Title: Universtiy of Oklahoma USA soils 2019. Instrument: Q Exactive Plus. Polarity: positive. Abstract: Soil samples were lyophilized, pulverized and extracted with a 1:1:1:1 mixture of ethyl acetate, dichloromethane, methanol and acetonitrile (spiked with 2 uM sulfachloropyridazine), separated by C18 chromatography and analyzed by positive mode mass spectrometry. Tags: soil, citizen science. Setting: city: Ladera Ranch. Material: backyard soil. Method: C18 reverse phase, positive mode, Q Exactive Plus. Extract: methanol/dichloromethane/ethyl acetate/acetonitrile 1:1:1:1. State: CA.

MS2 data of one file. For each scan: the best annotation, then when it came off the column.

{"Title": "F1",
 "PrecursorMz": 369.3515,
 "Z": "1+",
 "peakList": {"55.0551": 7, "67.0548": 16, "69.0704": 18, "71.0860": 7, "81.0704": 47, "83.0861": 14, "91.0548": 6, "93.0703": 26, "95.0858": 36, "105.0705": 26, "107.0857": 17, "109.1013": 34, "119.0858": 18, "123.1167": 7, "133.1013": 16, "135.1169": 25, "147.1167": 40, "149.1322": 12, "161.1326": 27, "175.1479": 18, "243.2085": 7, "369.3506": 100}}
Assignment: Ion formula C27H45+; adduct and structure open. Likely class: Steroids and steroid derivatives. Retention time: 10.4 min.
Peaks:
  55.0551: C4H7+
  67.0548: C5H7+
  69.0704: C5H9+
  71.0860: C5H11+
  81.0704: C6H9+
  83.0861: C6H11+
  91.0548: C7H7+
  93.0703: C7H9+
  95.0858: C7H11+
  105.0705: C8H9+
  107.0857: C8H11+
  109.1013: C8H13+
  119.0858: C9H11+
  123.1167: C9H15+
  133.1013: C10H13+
  135.1169: C10H15+
  147.1167: C11H15+
  149.1322: C11H17+
  161.1326: C12H17+
  175.1479: C13H19+
  369.3506: C27H45+ precursor

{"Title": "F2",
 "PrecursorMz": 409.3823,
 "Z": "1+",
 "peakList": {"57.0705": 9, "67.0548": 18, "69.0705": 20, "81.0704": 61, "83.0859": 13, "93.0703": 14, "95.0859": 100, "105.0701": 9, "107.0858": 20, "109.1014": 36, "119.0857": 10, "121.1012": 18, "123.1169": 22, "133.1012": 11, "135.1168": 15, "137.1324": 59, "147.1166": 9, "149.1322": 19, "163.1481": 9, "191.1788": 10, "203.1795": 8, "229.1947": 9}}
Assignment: Ion formula C30H49+; adduct and structure open. Retention time: 10.2 min.
Peaks:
  57.0705: C4H9+
  67.0548: C5H7+
  69.0705: C5H9+
  81.0704: C6H9+
  83.0859: C6H11+
  93.0703: C7H9+
  95.0859: C7H11+
  105.0701: C8H9+
  107.0858: C8H11+
  109.1014: C8H13+
  119.0857: C9H11+
  121.1012: C9H13+
  123.1169: C9H15+
  133.1012: C10H13+
  135.1168: C10H15+
  137.1324: C10H17+
  147.1166: C11H15+
  149.1322: C11H17+
  163.1481: C12H19+
  191.1788: C14H23+
  203.1795: C15H23+
  229.1947: C17H25+

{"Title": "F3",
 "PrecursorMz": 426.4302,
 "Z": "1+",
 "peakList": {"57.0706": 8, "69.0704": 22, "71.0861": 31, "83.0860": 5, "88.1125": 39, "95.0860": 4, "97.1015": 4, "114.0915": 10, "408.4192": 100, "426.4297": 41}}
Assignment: Likely formula C27H55NO2 ([M+H]+, ion C27H56NO2+). Retention time: 9.9 min.
Chance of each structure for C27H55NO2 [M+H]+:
  CCCCCCCCCCCCCCCCCCCC(O)CC(=O)NCCCCC (in silico) 0.14
  CCCCCNC(=O)CCCCCCCCCCCCCCCCCCCCCO (in silico) 0.04
  other 0.82
Peaks:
  57.0706: C4H9+
  69.0704: C5H9+
  71.0861: C5H11+
  83.0860: C6H11+
  88.1125: C5H14N+
  95.0860: C7H11+
  97.1015: C7H13+
  114.0915: C6H12NO+
  408.4192: C27H54NO+ loss of H2O
  426.4297: C27H56NO2+ precursor

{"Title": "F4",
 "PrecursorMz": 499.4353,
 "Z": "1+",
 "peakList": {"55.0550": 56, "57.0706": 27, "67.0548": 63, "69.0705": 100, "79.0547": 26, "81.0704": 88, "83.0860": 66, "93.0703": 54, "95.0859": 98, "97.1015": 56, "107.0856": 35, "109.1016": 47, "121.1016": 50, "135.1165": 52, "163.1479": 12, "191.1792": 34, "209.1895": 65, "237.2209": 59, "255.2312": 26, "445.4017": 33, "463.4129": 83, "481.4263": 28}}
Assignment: Likely formula C30H58O5 ([M+H]+, ion C30H59O5+). Retention time: 9.0 min.
Peaks:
  55.0550: C4H7+
  57.0706: C4H9+
  67.0548: C5H7+
  69.0705: C5H9+
  79.0547: C6H7+
  81.0704: C6H9+
  83.0860: C6H11+
  93.0703: C7H9+
  95.0859: C7H11+
  97.1015: C7H13+
  107.0856: C8H11+
  109.1016: C8H13+
  121.1016: C9H13+
  135.1165: C10H15+
  163.1479: C12H19+
  191.1792: C14H23+
  209.1895: C14H25O+
  237.2209: C16H29O+
  481.4263: C30H57O4+ loss of H2O

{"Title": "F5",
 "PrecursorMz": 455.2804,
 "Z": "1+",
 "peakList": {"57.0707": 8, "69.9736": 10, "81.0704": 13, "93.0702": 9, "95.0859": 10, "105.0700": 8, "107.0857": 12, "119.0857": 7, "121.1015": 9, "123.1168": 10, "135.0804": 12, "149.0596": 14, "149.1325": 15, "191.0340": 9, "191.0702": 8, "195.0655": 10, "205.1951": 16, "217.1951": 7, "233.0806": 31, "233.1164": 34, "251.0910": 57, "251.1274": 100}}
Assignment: Ion formula C28H39O5+; adduct and structure open. Retention time: 10.1 min.
Peaks:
  57.0707: C4H9+
  81.0704: C6H9+
  93.0702: C7H9+
  95.0859: C7H11+
  105.0700: C8H9+
  107.0857: C8H11+
  119.0857: C9H11+
  121.1015: C9H13+
  123.1168: C9H15+
  135.0804: C9H11O+
  149.0596: C9H9O2+
  149.1325: C11H17+
  191.0340: C10H7O4+
  191.0702: C11H11O3+
  195.0655: C10H11O4+
  205.1951: C15H25+
  217.1951: C16H25+
  233.0806: C13H13O4+
  251.0910: C13H15O5+
  251.1274: C14H19O4+

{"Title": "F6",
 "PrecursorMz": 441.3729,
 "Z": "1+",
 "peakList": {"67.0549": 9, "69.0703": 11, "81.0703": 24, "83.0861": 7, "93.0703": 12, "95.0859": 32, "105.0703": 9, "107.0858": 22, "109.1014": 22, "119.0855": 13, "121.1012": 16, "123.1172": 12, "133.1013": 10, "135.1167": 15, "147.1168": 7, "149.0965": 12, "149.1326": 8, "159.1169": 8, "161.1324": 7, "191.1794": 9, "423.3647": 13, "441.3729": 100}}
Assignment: Likely formula C30H48O2 ([M+H]+, ion C30H49O2+). Likely class: Prenol lipids. Retention time: 8.9 min.
Chance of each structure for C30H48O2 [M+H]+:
  allobetulone, CC1(C)CCC23CCC4(C)C(CCC5C6(C)CCC(=O)C(C)(C)C6CCC54C)C2C1OC3 0.08
  Canophyllal, CC1C(=O)CCC2C1(C)CCC1C2(C)CCC2(C)C3CC(C)(C)CCC3(C=O)CCC12C 0.06
  other 0.86
Peaks:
  67.0549: C5H7+
  69.0703: C5H9+
  81.0703: C6H9+
  83.0861: C6H11+
  93.0703: C7H9+
  95.0859: C7H11+
  105.0703: C8H9+
  107.0858: C8H11+
  109.1014: C8H13+
  119.0855: C9H11+
  121.1012: C9H13+
  123.1172: C9H15+
  133.1013: C10H13+
  135.1167: C10H15+
  147.1168: C11H15+
  149.0965: C10H13O+
  149.1326: C11H17+
  159.1169: C12H15+
  161.1324: C12H17+
  191.1794: C14H23+
  441.3729: C30H49O2+ precursor

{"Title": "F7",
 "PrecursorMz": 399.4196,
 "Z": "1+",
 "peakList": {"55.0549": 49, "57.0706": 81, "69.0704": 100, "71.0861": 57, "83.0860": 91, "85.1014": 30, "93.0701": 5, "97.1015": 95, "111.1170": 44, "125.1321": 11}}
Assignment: Likely formula C26H54O2 ([M+H]+, ion C26H55O2+). Retention time: 9.9 min.
Chance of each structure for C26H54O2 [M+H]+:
  hexacosane-1,14-diol, CCCCCCCCCCCCC(O)CCCCCCCCCCCCCO 0.07
  hexacosane-1,13-diol, CCCCCCCCCCCCCC(O)CCCCCCCCCCCCO 0.06
  hexacosane-1,7-diol, CCCCCCCCCCCCCCCCCCCC(O)CCCCCCO 0.05
  1,26-Hexacosanediol, OCCCCCCCCCCCCCCCCCCCCCCCCCCO 0.04
  hexacosane-1,10-diol, CCCCCCCCCCCCCCCCC(O)CCCCCCCCCO 0.04
  other 0.74
Peaks:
  55.0549: C4H7+
  57.0706: C4H9+
  69.0704: C5H9+
  71.0861: C5H11+
  83.0860: C6H11+
  85.1014: C6H13+
  97.1015: C7H13+
  111.1170: C8H15+
  125.1321: C9H17+

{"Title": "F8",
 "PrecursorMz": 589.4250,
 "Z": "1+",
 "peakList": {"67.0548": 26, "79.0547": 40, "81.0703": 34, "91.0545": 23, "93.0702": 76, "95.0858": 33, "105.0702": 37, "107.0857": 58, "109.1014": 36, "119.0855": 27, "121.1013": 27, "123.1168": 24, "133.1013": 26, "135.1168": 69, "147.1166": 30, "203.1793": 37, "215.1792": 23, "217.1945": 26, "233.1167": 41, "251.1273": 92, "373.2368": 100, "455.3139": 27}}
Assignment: Ion formula probably C39H57O4+. Retention time: 9.8 min.
Peaks:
  67.0548: C5H7+
  79.0547: C6H7+
  81.0703: C6H9+
  91.0545: C7H7+
  93.0702: C7H9+
  95.0858: C7H11+
  105.0702: C8H9+
  107.0857: C8H11+
  109.1014: C8H13+
  119.0855: C9H11+
  121.1013: C9H13+
  123.1168: C9H15+
  133.1013: C10H13+
  135.1168: C10H15+
  147.1166: C11H15+
  203.1793: C15H23+
  215.1792: C16H23+
  217.1945: C16H25+
  233.1167: C14H17O3+
  251.1273: C14H19O4+
  373.2368: C23H33O4+

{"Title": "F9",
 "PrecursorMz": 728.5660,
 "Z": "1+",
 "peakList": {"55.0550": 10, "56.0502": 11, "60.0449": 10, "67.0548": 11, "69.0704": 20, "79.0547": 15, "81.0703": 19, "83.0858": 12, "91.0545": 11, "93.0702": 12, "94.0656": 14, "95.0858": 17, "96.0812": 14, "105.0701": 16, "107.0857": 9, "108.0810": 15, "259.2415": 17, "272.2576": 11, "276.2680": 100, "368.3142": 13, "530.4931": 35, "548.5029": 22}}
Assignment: Likely formula C41H77NO9 ([M+H]+, ion C41H78NO9+). Likely class: Sphingolipids. Retention time: 9.6 min.
Peaks:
  55.0550: C4H7+
  56.0502: C3H6N+
  60.0449: C2H6NO+
  67.0548: C5H7+
  69.0704: C5H9+
  79.0547: C6H7+
  81.0703: C6H9+
  83.0858: C6H11+
  91.0545: C7H7+
  93.0702: C7H9+
  94.0656: C6H8N+
  95.0858: C7H11+
  96.0812: C6H10N+
  105.0701: C8H9+
  107.0857: C8H11+
  108.0810: C7H10N+
  259.2415: C19H31+
  276.2680: C19H34N+
  530.4931: C35H64NO2+
  548.5029: C35H66NO3+

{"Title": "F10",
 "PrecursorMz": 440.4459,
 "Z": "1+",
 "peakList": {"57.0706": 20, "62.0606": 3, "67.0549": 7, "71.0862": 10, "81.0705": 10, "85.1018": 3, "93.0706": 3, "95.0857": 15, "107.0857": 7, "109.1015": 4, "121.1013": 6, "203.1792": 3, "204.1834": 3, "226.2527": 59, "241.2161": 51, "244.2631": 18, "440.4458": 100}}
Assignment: Likely formula C28H57NO2 ([M+H]+, ion C28H58NO2+). Likely class: Fatty Acyls. Retention time: 9.1 min.
Peaks:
  57.0706: C4H9+
  62.0606: C2H8NO+
  67.0549: C5H7+
  71.0862: C5H11+
  81.0705: C6H9+
  85.1018: C6H13+
  93.0706: C7H9+
  95.0857: C7H11+
  107.0857: C8H11+
  109.1015: C8H13+
  121.1013: C9H13+
  203.1792: C15H23+
  226.2527: C15H32N+
  241.2161: C15H29O2+
  244.2631: C15H34NO+
  440.4458: C28H58NO2+ precursor

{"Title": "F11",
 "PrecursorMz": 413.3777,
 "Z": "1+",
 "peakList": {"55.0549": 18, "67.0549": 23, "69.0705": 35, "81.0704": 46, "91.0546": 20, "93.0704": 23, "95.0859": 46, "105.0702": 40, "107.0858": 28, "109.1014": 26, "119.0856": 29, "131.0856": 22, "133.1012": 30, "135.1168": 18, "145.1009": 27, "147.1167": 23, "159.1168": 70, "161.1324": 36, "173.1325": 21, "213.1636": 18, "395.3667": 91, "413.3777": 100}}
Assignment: Ion formula C29H49O+; adduct and structure open. Likely class: Steroids and steroid derivatives. Retention time: 9.2 min.
Peaks:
  55.0549: C4H7+
  67.0549: C5H7+
  69.0705: C5H9+
  81.0704: C6H9+
  91.0546: C7H7+
  93.0704: C7H9+
  95.0859: C7H11+
  105.0702: C8H9+
  107.0858: C8H11+
  109.1014: C8H13+
  119.0856: C9H11+
  131.0856: C10H11+
  133.1012: C10H13+
  135.1168: C10H15+
  145.1009: C11H13+
  147.1167: C11H15+
  159.1168: C12H15+
  161.1324: C12H17+
  173.1325: C13H17+
  213.1636: C16H21+
  395.3667: C29H47+ loss of H2O
  413.3777: C29H49O+ precursor

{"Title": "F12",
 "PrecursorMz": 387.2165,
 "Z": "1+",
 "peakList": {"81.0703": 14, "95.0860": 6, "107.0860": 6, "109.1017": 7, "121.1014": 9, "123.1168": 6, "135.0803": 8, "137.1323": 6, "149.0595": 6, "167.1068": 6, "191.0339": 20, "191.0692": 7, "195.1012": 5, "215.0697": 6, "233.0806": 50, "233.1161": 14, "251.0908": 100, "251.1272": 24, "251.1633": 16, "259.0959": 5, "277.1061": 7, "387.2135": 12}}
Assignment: Likely formula C23H30O5 ([M+H]+, ion C23H31O5+). Retention time: 9.0 min.
Chance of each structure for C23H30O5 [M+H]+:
  CC(C)CC(=O)c1c(O)c(C=O)c(O)c2c1OC1(C)C(C2)CC2(C(C)C)CC21 0.06
  euglobal IIC, CC(C)CC(=O)c1c(O)c(C=O)c2c(c1O)CC1CC(C(C)C)C=CC1(C)O2 0.05
  euglobal T1, CC(C)CC(=O)c1c(O)c(C=O)c(O)c2c1OC1(C)C=CC(C(C)C)CC1C2 0.04
  Euglobal Ib, CC(C)CC1CC2(CCC3(C(C)C)CC23)Oc2c(C=O)c(O)c(C=O)c(O)c21 0.04
  Euglobal G3, CC(C)CC(=O)c1c(O)c(C=O)c2c(c1O)CCC1(CCC3CC1C3(C)C)O2 0.03
  other 0.78
Peaks:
  81.0703: C6H9+
  95.0860: C7H11+
  107.0860: C8H11+
  109.1017: C8H13+
  121.1014: C9H13+
  123.1168: C9H15+
  135.0803: C9H11O+
  137.1323: C10H17+
  149.0595: C9H9O2+
  167.1068: C10H15O2+
  191.0339: C10H7O4+
  195.1012: C11H15O3+
  215.0697: C13H11O3+
  233.0806: C13H13O4+
  251.0908: C13H15O5+
  251.1272: C14H19O4+
  259.0959: C15H15O4+
  387.2135: C23H31O5+ precursor

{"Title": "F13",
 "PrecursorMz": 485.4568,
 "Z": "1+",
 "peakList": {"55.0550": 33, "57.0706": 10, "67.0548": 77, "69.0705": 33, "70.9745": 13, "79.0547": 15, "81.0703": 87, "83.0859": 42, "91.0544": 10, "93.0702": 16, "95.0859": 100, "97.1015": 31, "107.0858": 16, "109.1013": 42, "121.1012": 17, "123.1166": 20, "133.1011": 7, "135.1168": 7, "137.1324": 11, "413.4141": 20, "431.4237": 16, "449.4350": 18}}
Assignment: Likely formula C30H60O4 ([M+H]+, ion C30H61O4+). Retention time: 9.3 min.
Chance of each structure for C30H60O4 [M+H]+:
  2-[1,2,2-tris(2-hydroxyethyl)cyclodocosyl]ethanol, OCCC1(CCO)CCCCCCCCCCCCCCCCCCCCC1(CCO)CCO 0.26
  [1,2,2-tris(hydroxymethyl)cyclohexacosyl]methanol, OCC1(CO)CCCCCCCCCCCCCCCCCCCCCCCCC1(CO)CO 0.05
  cyclotriacontane-1,1,2,2-tetrol, OC1(O)CCCCCCCCCCCCCCCCCCCCCCCCCCCCC1(O)O 0.05
  other 0.64
Peaks:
  55.0550: C4H7+
  57.0706: C4H9+
  67.0548: C5H7+
  69.0705: C5H9+
  79.0547: C6H7+
  81.0703: C6H9+
  83.0859: C6H11+
  91.0544: C7H7+
  93.0702: C7H9+
  95.0859: C7H11+
  97.1015: C7H13+
  107.0858: C8H11+
  109.1013: C8H13+
  121.1012: C9H13+
  123.1166: C9H15+
  133.1011: C10H13+
  135.1168: C10H15+
  137.1324: C10H17+
  413.4141: C30H53+ loss of H8O4
  431.4237: C30H55O+ loss of 3 H2O
  449.4350: C30H57O2+ loss of 2 H2O

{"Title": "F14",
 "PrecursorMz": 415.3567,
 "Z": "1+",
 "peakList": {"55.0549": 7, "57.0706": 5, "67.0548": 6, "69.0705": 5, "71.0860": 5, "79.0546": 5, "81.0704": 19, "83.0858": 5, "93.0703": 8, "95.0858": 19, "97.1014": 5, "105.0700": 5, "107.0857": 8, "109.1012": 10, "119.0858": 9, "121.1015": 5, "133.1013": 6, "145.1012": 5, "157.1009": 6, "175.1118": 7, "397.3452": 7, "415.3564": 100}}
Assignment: Likely formula C28H46O2 ([M+H]+, ion C28H47O2+). Retention time: 9.1 min.
Chance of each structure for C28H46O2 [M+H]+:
  7-Ketocampesterol, CC(C)C(C)CCC(C)C1CCC2C3C(=O)C=C4CC(O)CCC4(C)C3CCC12C 0.12
  CC(C)C(C)CCC(C)C1CCC2C3C(C=O)=C4CC(O)CCC4(C)C3CCC12C 0.10
  5a-Campestan-3,6-dion, CC(C)C(C)CCC(C)C1CCC2C3CC(=O)C4CC(=O)CCC4(C)C3CCC12C 0.04
  CCC(CCCC1CCC2C3C(=O)C=C4CC(O)CCC4(C)C3CCC12C)C(C)C 0.04
  CC(CCCC(C)(C)C)C1CCC2C3C(=O)C=C4CC(O)CCC4(C)C3CCC12C 0.03
  other 0.67
Peaks:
  55.0549: C4H7+
  57.0706: C4H9+
  67.0548: C5H7+
  69.0705: C5H9+
  71.0860: C5H11+
  79.0546: C6H7+
  81.0704: C6H9+
  83.0858: C6H11+
  93.0703: C7H9+
  95.0858: C7H11+
  97.1014: C7H13+
  105.0700: C8H9+
  107.0857: C8H11+
  109.1012: C8H13+
  119.0858: C9H11+
  121.1015: C9H13+
  133.1013: C10H13+
  145.1012: C11H13+
  157.1009: C12H13+
  175.1118: C12H15O+
  415.3564: C28H47O2+ precursor

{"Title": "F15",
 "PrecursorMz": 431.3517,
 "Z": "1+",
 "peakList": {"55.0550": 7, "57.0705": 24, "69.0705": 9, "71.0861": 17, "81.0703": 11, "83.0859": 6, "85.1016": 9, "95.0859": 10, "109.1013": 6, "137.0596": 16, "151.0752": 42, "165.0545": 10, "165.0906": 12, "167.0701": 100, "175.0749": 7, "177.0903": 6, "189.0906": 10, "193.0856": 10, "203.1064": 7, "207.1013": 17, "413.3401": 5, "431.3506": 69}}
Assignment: Ion formula C28H47O3+; adduct and structure open. Likely class: Prenol lipids. Retention time: 10.0 min.
Peaks:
  55.0550: C4H7+
  57.0705: C4H9+
  69.0705: C5H9+
  71.0861: C5H11+
  81.0703: C6H9+
  83.0859: C6H11+
  85.1016: C6H13+
  95.0859: C7H11+
  109.1013: C8H13+
  137.0596: C8H9O2+
  151.0752: C9H11O2+
  165.0545: C9H9O3+
  165.0906: C10H13O2+
  167.0701: C9H11O3+
  175.0749: C11H11O2+
  177.0903: C11H13O2+
  189.0906: C12H13O2+
  193.0856: C11H13O3+
  203.1064: C13H15O2+
  207.1013: C12H15O3+
  431.3506: C28H47O3+ precursor

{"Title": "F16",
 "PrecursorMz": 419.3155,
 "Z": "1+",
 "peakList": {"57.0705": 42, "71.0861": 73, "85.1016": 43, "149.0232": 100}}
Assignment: Precursor ion composition C26H43O4+; no structure assigned. Retention time: 9.6 min.
Peaks:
  57.0705: C4H9+
  71.0861: C5H11+
  85.1016: C6H13+
  149.0232: C8H5O3+

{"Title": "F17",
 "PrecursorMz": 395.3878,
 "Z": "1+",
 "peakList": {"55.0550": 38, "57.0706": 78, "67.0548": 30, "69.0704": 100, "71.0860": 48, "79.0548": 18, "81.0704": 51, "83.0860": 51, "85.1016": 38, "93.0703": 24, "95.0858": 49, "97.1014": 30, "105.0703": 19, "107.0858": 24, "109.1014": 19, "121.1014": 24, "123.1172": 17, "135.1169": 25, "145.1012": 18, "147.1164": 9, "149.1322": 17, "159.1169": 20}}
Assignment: Ion formula C26H51O2+; adduct and structure open. Retention time: 9.4 min.
Peaks:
  55.0550: C4H7+
  57.0706: C4H9+
  67.0548: C5H7+
  69.0704: C5H9+
  71.0860: C5H11+
  79.0548: C6H7+
  81.0704: C6H9+
  83.0860: C6H11+
  85.1016: C6H13+
  93.0703: C7H9+
  95.0858: C7H11+
  97.1014: C7H13+
  105.0703: C8H9+
  107.0858: C8H11+
  109.1014: C8H13+
  121.1014: C9H13+
  123.1172: C9H15+
  135.1169: C10H15+
  147.1164: C11H15+
  149.1322: C11H17+

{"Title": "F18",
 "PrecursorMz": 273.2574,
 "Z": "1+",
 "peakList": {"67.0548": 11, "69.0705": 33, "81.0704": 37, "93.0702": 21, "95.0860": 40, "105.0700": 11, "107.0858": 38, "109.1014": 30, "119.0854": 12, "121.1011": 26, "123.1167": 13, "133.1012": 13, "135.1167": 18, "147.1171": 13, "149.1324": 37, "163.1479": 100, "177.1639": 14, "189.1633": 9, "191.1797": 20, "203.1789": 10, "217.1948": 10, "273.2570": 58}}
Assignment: Ion formula C20H33+; adduct and structure open. Retention time: 9.1 min.
Peaks:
  67.0548: C5H7+
  69.0705: C5H9+
  81.0704: C6H9+
  93.0702: C7H9+
  95.0860: C7H11+
  105.0700: C8H9+
  107.0858: C8H11+
  109.1014: C8H13+
  119.0854: C9H11+
  121.1011: C9H13+
  123.1167: C9H15+
  133.1012: C10H13+
  135.1167: C10H15+
  147.1171: C11H15+
  149.1324: C11H17+
  163.1479: C12H19+
  177.1639: C13H21+ loss of C7H12
  189.1633: C14H21+ loss of C6H12
  191.1797: C14H23+ loss of C6H10
  203.1789: C15H23+ loss of C5H10
  217.1948: C16H25+ loss of C4H8
  273.2570: C20H33+ precursor

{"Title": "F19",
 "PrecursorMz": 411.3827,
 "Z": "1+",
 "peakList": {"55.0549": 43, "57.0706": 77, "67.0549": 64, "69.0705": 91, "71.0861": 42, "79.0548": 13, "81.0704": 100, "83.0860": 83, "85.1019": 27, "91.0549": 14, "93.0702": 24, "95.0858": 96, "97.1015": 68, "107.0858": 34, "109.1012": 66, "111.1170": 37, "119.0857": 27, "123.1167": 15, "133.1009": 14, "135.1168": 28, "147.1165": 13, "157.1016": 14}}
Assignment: Ion formula C26H51O3+; adduct and structure open. Retention time: 9.4 min.
Peaks:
  55.0549: C4H7+
  57.0706: C4H9+
  67.0549: C5H7+
  69.0705: C5H9+
  71.0861: C5H11+
  79.0548: C6H7+
  81.0704: C6H9+
  83.0860: C6H11+
  85.1019: C6H13+
  91.0549: C7H7+
  93.0702: C7H9+
  95.0858: C7H11+
  97.1015: C7H13+
  107.0858: C8H11+
  109.1012: C8H13+
  111.1170: C8H15+
  119.0857: C9H11+
  123.1167: C9H15+
  133.1009: C10H13+
  135.1168: C10H15+
  147.1165: C11H15+

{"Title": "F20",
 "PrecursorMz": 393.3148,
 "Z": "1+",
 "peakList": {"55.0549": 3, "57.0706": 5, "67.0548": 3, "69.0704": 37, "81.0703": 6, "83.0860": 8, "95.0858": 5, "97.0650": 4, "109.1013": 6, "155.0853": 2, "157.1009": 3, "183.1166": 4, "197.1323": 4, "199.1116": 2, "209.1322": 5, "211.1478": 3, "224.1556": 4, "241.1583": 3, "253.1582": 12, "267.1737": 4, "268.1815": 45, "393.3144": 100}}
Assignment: Ion formula C28H41O+; adduct and structure open. Retention time: 9.8 min.
Peaks:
  55.0549: C4H7+
  57.0706: C4H9+
  67.0548: C5H7+
  69.0704: C5H9+
  81.0703: C6H9+
  83.0860: C6H11+
  95.0858: C7H11+
  97.0650: C6H9O+
  109.1013: C8H13+
  155.0853: C12H11+
  157.1009: C12H13+
  183.1166: C14H15+
  197.1323: C15H17+
  199.1116: C14H15O+
  209.1322: C16H17+
  211.1478: C16H19+
  241.1583: C17H21O+
  253.1582: C18H21O+
  267.1737: C19H23O+
  268.1815: C19H24O+•
  393.3144: C28H41O+ precursor

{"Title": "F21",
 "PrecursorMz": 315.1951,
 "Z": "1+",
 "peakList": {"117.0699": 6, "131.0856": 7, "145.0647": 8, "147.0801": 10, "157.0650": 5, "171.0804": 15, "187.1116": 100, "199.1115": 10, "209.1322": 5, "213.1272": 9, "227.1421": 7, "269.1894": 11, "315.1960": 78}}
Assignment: [M+H]+ of 1,4a-dimethyl-9-oxo-7-propan-2-yl-3,4,10,10a-tetrahydro-2H-phenanthrene-1-carboxylic acid (C20H26O3); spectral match. CC(C)c1ccc2c(c1)C(=O)CC1C(C)(C(=O)O)CCCC21C. Compound class: Lipids and lipid-like molecules / Prenol lipids. Retention time: 8.9 min.
Peaks:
  117.0699: C9H9+
  131.0856: C10H11+
  145.0647: C10H9O+
  147.0801: C10H11O+
  157.0650: C11H9O+
  171.0804: C12H11O+
  187.1116: C13H15O+
  199.1115: C14H15O+
  209.1322: C16H17+
  213.1272: C15H17O+
  269.1894: C19H25O+ loss of CH2O2
  315.1960: C20H27O3+ precursor

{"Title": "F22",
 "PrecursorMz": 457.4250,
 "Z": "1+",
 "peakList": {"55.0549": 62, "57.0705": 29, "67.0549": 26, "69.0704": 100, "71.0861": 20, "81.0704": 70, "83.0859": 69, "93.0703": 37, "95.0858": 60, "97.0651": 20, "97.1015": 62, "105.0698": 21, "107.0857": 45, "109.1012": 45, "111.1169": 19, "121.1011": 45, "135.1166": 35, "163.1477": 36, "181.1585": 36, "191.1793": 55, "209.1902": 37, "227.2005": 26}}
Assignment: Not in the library, but it fragments like MG 24:1 offset by +16.0313 = +CH4. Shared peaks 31, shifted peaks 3. So [M+H]+ of C28H56O4. Treat the relationship as a lead only. Retention time: 8.9 min.
Peaks:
  55.0549: C4H7+
  57.0705: C4H9+
  67.0549: C5H7+
  69.0704: C5H9+
  71.0861: C5H11+
  81.0704: C6H9+
  83.0859: C6H11+
  93.0703: C7H9+
  95.0858: C7H11+
  97.0651: C6H9O+
  97.1015: C7H13+
  105.0698: C8H9+
  107.0857: C8H11+
  109.1012: C8H13+
  111.1169: C8H15+
  121.1011: C9H13+
  135.1166: C10H15+
  163.1477: C12H19+
  191.1793: C14H23+

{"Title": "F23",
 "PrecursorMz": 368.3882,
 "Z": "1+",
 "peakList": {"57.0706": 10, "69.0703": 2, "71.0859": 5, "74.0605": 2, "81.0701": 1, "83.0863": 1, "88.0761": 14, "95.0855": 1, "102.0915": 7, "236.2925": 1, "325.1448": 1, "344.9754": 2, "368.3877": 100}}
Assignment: Likely formula C24H49NO ([M+H]+, ion C24H50NO+). Retention time: 10.3 min.
Chance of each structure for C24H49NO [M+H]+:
  tetracosanamide, CCCCCCCCCCCCCCCCCCCCCCCC(N)=O 0.48
  N-dodecyldodecanamide, CCCCCCCCCCCCNC(=O)CCCCCCCCCCC 0.05
  N-octylhexadecanamide, CCCCCCCCCCCCCCCC(=O)NCCCCCCCC 0.04
  other 0.43
Peaks:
  57.0706: C4H9+
  69.0703: C5H9+
  71.0859: C5H11+
  74.0605: C3H8NO+
  81.0701: C6H9+
  83.0863: C6H11+
  88.0761: C4H10NO+
  95.0855: C7H11+
  102.0915: C5H12NO+
  368.3877: C24H50NO+ precursor
